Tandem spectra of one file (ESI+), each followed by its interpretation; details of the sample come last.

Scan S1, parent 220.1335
strong (>30%): 220.1334 [precursor]
medium (5-30%): 90.9768 133.1011 [C10H13+ (C3H5NO2 lost)] 174.1277 [C12H16N+ (CH2O2 lost)] 175.1128 [C12H15O+ (CH3NO lost)]
weak (<5%): 67.0546 [C5H7+ (C8H11NO2 lost)] 84.9595 97.1052 105.0700 [C8H9+ (C5H9NO2 lost)] 190.9437
ID: Likely formula C13H17NO2 ([M+H]+, ion C13H18NO2+). Estimated probability 0.96. Retention time: 147 s.
Candidates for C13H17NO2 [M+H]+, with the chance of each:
Pethidinic acid, CN1CCC(C(=O)O)(c2ccccc2)CC1 0.23
not listed 0.77

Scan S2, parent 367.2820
strong (>30%): 367.2821 [precursor]
medium (5-30%): 305.2091
weak (<5%): 105.0494 123.0415 [C5H8NaO2+] 273.7382 349.1963
ID: The ion is C20H40NaO4+. Estimated probability 0.92. Retention time: 280 s.

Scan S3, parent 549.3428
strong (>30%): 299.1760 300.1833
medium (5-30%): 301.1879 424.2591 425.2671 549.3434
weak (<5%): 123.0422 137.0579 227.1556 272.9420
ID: Unassigned. Retention time: 258 s.

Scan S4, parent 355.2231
strong (>30%): 82.0653 [C5H8N+] 84.0810 [C5H10N+] 309.2173 [C17H29N2O3+ (CH2O2 lost)] 355.2232 [precursor]
medium (5-30%): 98.0602 [C5H8NO+] 130.0865 [C6H12NO2+] 208.1337 [C12H18NO2+ (C6H13NO3 lost)] 210.1496 [C12H20NO2+ (C6H11NO3 lost)] 274.1806 [C17H24NO2+ (CH7NO3 lost)] 291.2067 [C17H27N2O2+ (CH2O2 + H2O lost)]
ID: The ion is C18H31N2O5+. This ion alone may not settle the call. Estimated probability 0.91. Retention time: 171 s.

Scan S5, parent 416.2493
strong (>30%): 89.0599 [C4H9O2+] 103.0389 [C4H7O3+] 133.0858 [C6H13O3+]
medium (5-30%): 87.0441 [C4H7O2+] 103.0755 [C5H11O2+] 106.0349 147.0654 [C6H11O4+] 177.1116 [C8H17O4+] 191.0910 [C8H15O5+] 359.1203
ID: Likely formula C17H34O10 ([M+NH4]+, ion C17H38NO10+). Estimated probability 0.93. Retention time: 165 s.
Candidates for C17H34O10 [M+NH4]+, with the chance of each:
COC(=O)COCCOCCOCCOCCOCCOCCOCCO 0.37
O=C(O)CCOCCOCCOCCOCCOCCOCCOCCO 0.07
not listed 0.56

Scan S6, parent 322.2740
strong (>30%): 262.2532 [C18H32N+ (C2H4O2 lost)]
medium (5-30%): 81.0703 [C6H9+] 94.0655 [C6H8N+] 107.0861 [C8H11+] 119.0857 [C9H11+] 133.1010 [C10H13+ (C10H23NO2 lost)] 209.0785 235.1308 263.2566 265.1047
ID: The ion is C20H36NO2+. Estimated probability 0.99. Retention time: 383 s.

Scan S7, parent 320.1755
strong (>30%): 58.0657 [C3H8N+] 275.1178 [C18H15N2O+ (C2H7N lost)]
medium (5-30%): 260.0938 302.1496 320.1744 [precursor]
weak (<5%): 92.9681 150.0662 [C7H8N3O+ (C13H14 lost)] 233.0230 276.1216
ID: Likely formula C20H21N3O ([M+H]+, ion C20H22N3O+). Estimated probability 0.86. Retention time: 177 s.

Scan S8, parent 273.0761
strong (>30%): 163.0392 [C9H7O3+ (C6H6O2 lost)] 273.0757 [precursor]
medium (5-30%): 72.0812 75.0171 89.9820 163.1131 214.9159 227.0701 [C14H11O3+ (CH2O2 lost)]
ID: Likely formula C15H12O5 ([M+H]+, ion C15H13O5+). Estimated probability 0.93. Retention time: 164 s.

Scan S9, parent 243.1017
strong (>30%): 133.0648 [C9H9O+ (C6H6O2 lost)] 149.0598 [C9H9O2+ (C6H6O lost)]
medium (5-30%): 69.9559 102.0918 107.0489 [C7H7O+ (C8H8O2 lost)] 123.0442 [C7H7O2+ (C8H8O lost)] 190.1029 243.1008 [precursor]
ID: The ion is C15H15O3+. Class: Isoflavonoids. Estimated probability 1.00. Retention time: 165 s.

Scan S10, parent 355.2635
strong (>30%): 355.2632 [precursor]
medium (5-30%): 81.0702 [C6H9+] 95.0856 [C7H11+] 105.0698 [C8H9+] 107.0856 [C8H11+] 145.1012 [C11H13+] 147.1169 [C11H15+] 159.1168 [C12H15+ (C12H20O2 lost)] 213.1645 [C16H21+ (C8H14O2 lost)] 245.1530 [C16H21O2+ (C8H14 lost)]
ID: The ion is C24H35O2+. Estimated probability 1.00. Retention time: 296 s.

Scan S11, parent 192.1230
strong (>30%): 192.1232 [precursor]
medium (5-30%): 60.0813 [C3H10N+ (C5H8O4 lost)] 87.0443 [C4H7O2+ (C4H11NO2 lost)]
weak (<5%): 69.0339 [C4H5O+ (C4H13NO3 lost)] 128.0709 [C6H10NO2+ (C2H8O2 lost)] 133.0649 146.1176 [C7H16NO2+ (CH2O2 lost)] 149.0479 174.1131 [C8H16NO3+ (H2O lost)] 174.1492
ID: The ion is C8H18NO4+. Estimated probability 1.00. Retention time: 18 s.

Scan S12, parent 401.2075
strong (>30%): 72.0811 [C4H10N+] 401.2077 [precursor]
medium (5-30%): 174.0555 [C10H8NO2+] 249.0905 267.1018 [C17H15O3+ (C5H14N2O2 lost)] 295.0963 338.1754 [C21H24NO3+ (CH5NO2 lost)] 366.1711 [C22H24NO4+ (H2O + NH3 lost)] 383.1952 384.1819 [C22H26NO5+ (NH3 lost)]
ID: Likely formula C22H28N2O5 ([M+H]+, ion C22H29N2O5+). Estimated probability 0.95. Retention time: 166 s.

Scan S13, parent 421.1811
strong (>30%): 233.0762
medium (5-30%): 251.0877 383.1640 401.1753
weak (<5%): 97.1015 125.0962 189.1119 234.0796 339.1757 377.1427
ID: No confident match or formula. Retention time: 193 s.

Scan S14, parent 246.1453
strong (>30%): 86.0965 [C5H12N+ (C5H8N2O4 lost)] 87.0555 [C3H7N2O+ (C7H13NO3 lost)] 110.0239 [C5H4NO2+ (C5H16N2O2 lost)] 116.0705 [C5H10NO2+ (C5H10N2O2 lost)] 132.1017 [C6H14NO2+ (C4H6N2O2 lost)] 141.1023 [C7H13N2O+ (C3H7NO3 lost)] 166.0866 [C9H12NO2+ (CH8N2O2 lost)] 187.1078 [C8H15N2O3+ (C2H5NO lost)] 212.0914
medium (5-30%): 229.1186 [C10H17N2O4+ (NH3 lost)]
ID: Likely formula C10H19N3O4 ([M+H]+, ion C10H20N3O4+). Estimated probability 0.94. Retention time: 33 s.
Candidates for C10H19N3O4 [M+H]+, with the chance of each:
Asparaginyl-Isoleucine, CCC(C)C(NC(=O)C(N)CC(N)=O)C(=O)O 0.18
Asn-Leu, CC(C)CC(NC(=O)C(N)CC(N)=O)C(=O)O 0.04
not listed 0.78

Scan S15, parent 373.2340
strong (>30%): 82.0652 [C5H8N+] 84.0809 [C5H10N+] 355.2230 [C18H31N2O5+ (H2O lost)]
medium (5-30%): 111.0440 [C6H7O2+] 130.0866 [C6H12NO2+] 153.1270 [C10H17O+] 181.1224 [C11H17O2+ (C7H16N2O4 lost)] 191.1064 [C12H15O2+ (C6H18N2O4 lost)] 309.2170 [C17H29N2O3+ (CH2O2 + H2O lost)] 356.2269
ID: Likely formula C18H32N2O6 ([M+H]+, ion C18H33N2O6+). Estimated probability 0.92. Retention time: 170 s.

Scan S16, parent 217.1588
strong (>30%): 199.1478 [C15H19+ (H2O lost)] 217.1591 [precursor]
medium (5-30%): 91.0543 [C7H7+ (C8H14O lost)] 105.0700 [C8H9+ (C7H12O lost)] 117.0702 [C9H9+ (C6H12O lost)] 119.0853 [C9H11+ (C6H10O lost)] 131.0857 [C10H11+ (C5H10O lost)] 133.1013 [C10H13+ (C5H8O lost)] 143.0853 [C11H11+ (C4H10O lost)] 157.1012 [C12H13+ (C3H8O lost)]
ID: The ion is C15H21O+. Estimated probability 1.00. Retention time: 255 s.

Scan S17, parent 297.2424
strong (>30%): 67.0546 [C5H7+] 69.0702 [C5H9+] 81.0700 [C6H9+] 95.0856 [C7H11+] 109.1013 [C8H13+ (C10H20O3 lost)] 279.2321 [C18H31O2+ (H2O lost)] 297.2405 [precursor]
medium (5-30%): 83.0857 [C6H11+] 135.1168 [C10H15+ (C8H18O3 lost)] 261.2212 [C18H29O+ (2 H2O lost)]
ID: The ion is C18H33O3+. Estimated probability 1.00. Retention time: 401 s.

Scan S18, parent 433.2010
strong (>30%): 133.0648 [C9H9O+]
medium (5-30%): 107.0492 [C7H7O+] 134.0683 145.0650 [C10H9O+] 147.0801 [C10H11O+] 173.0963 [C12H13O+] 189.0909 [C12H13O2+] 321.1496 [C21H21O3+ (C6H8O2 lost)] 415.1894 [C27H27O4+ (H2O lost)] 416.1998
ID: The ion is C27H29O5+. Estimated probability 0.98. Retention time: 257 s.

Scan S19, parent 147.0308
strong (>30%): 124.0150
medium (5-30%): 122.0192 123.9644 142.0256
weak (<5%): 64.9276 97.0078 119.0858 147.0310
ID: Unknown. Retention time: 326 s.

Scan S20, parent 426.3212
strong (>30%): 214.1800 [C12H24NO2+] 328.2481 [C18H34NO4+ (C6H10O lost)]
medium (5-30%): 86.0603 116.1073 123.0420 148.0602 196.1692 [C12H22NO+] 215.1834 257.1764 310.2375 [C18H32NO3+ (C6H12O2 lost)]
ID: Level 4: C24H44NO5+. Retention time: 349 s.

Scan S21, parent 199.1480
strong (>30%): 199.1483 [precursor]
medium (5-30%): 74.0965 81.0702 [C6H9+ (C9H10 lost)] 91.0541 [C7H7+ (C8H12 lost)] 117.0699 [C9H9+ (C6H10 lost)] 131.0860 [C10H11+ (C5H8 lost)] 143.0859 [C11H11+ (C4H8 lost)] 157.1015 [C12H13+ (C3H6 lost)] 171.1173 [C13H15+ (C2H4 lost)] 175.0883
ID: The ion is C15H19+. Estimated probability 1.00. Retention time: 256 s.

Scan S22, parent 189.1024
strong (>30%): 160.0759 [C10H10NO+ (CH3N lost)] 189.1026 [precursor]
medium (5-30%): 72.0812 84.0810 [C5H10N+ (C6H3NO lost)] 86.0967 130.0864 142.1231 162.0918 [C10H12NO+ (HCN lost)] 170.1174 172.0760 [C11H10NO+ (NH3 lost)]
ID: Likely formula C11H12N2O ([M+H]+, ion C11H13N2O+). Estimated probability 0.89. Retention time: 29 s.
Candidates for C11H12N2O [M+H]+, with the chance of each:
5-Hydroxytryptoline, Oc1ccc2[nH]c3c(c2c1)CCNC3 0.21
not listed 0.79

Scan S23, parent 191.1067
strong (>30%): 105.0699 [C8H9+ (C4H6O2 lost)] 117.0700 [C9H9+ (C3H6O2 lost)] 145.1013 [C11H13+ (CH2O2 lost)] 191.1063 [precursor]
medium (5-30%): 91.0543 [C7H7+ (C5H8O2 lost)] 107.0856 [C8H11+ (C4H4O2 lost)] 119.0858 [C9H11+ (C3H4O2 lost)] 131.0855 [C10H11+ (C2H4O2 lost)] 145.0649 [C10H9O+ (C2H6O lost)] 173.0962 [C12H13O+ (H2O lost)]
ID: Level 3: C12H14O2 | [M+H]+ | CCC=Cc1oc(O)c2c1CCC=C2 or isomer. Retention time: 235 s.

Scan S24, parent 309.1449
strong (>30%): 160.0759 [C10H10NO+ (C5H11NO4 lost)]
medium (5-30%): 84.0808 [C5H10N+] 144.0656 [C6H10NO3+ (C9H11NO2 lost)] 201.1023 [C12H13N2O+ (C3H8O4 lost)] 262.1067 [C14H16NO4+ (CH5NO lost)] 274.1069 [C15H16NO4+ (H2O + NH3 lost)] 291.1342 [C15H19N2O4+ (H2O lost)] 309.1447 [precursor]
weak (<5%): 161.0790 292.1184 [C15H18NO5+ (NH3 lost)]
ID: Likely formula C15H20N2O5 ([M+H]+, ion C15H21N2O5+). Class: Indoles and derivatives. Estimated probability 0.98. Retention time: 28 s.

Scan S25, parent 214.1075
strong (>30%): 128.0708 [C6H10NO2+ (C4H6O2 lost)]
medium (5-30%): 86.0966 [C5H12N+ (C5H4O4 lost)] 152.0706 [C8H10NO2+ (C2H6O2 lost)] 154.9423 158.9280 172.9538 176.9398 178.0868 [C10H12NO2+ (2 H2O lost)] 196.0968 [C10H14NO3+ (H2O lost)] 214.1082 [precursor]
ID: The ion is C10H16NO4+. Estimated probability 0.98. Retention time: 39 s.

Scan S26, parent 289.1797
strong (>30%): 79.0544 [C6H7+] 81.0701 [C6H9+] 107.0857 [C8H11+ (C10H14O3 lost)] 109.0650 [C7H9O+ (C11H16O2 lost)] 119.0854 [C9H11+ (C9H14O3 lost)] 135.0808 [C9H11O+ (C9H14O2 lost)] 145.1010 [C11H13+ (C7H12O3 lost)] 147.0811 [C10H11O+ (C8H14O2 lost)] 149.0961 [C10H13O+ (C8H12O2 lost)] 273.1852
ID: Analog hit: FA 18:4;O | [M+H-H2O]+ | delta +13.9793 | +O -H2. Ion formula C18H25O3+. The scaffold is a hypothesis. Retention time: 211 s.

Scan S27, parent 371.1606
strong (>30%): 174.0551 [C10H8NO2+ (C10H15NO3 lost)] 354.1338 [C20H20NO5+ (NH3 lost)]
medium (5-30%): 146.0602 [C9H8NO+] 158.0604 [C10H8NO+] 159.0684 [C10H9NO+•] 175.0756 [C11H11O2+ (C9H12N2O3 lost)] 318.1125 [C20H16NO3+ (2 H2O + NH3 lost)] 336.1250 355.1366 371.1574 [precursor]
ID: The ion is C20H23N2O5+. Estimated probability 0.90. Retention time: 167 s.

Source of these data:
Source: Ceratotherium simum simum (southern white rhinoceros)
Instrument: Q Exactive
Sample metadata: latitude and longitude as deposited: 32.88 N, 117.23 W; setting: zoo; health: healthy; method: C18 reverse phase, positive ESI, Q Exactive; material: feces; extract: methanol-water (1:1); sex: female
Project: SD Zoo - Rhino fecal samples 2019
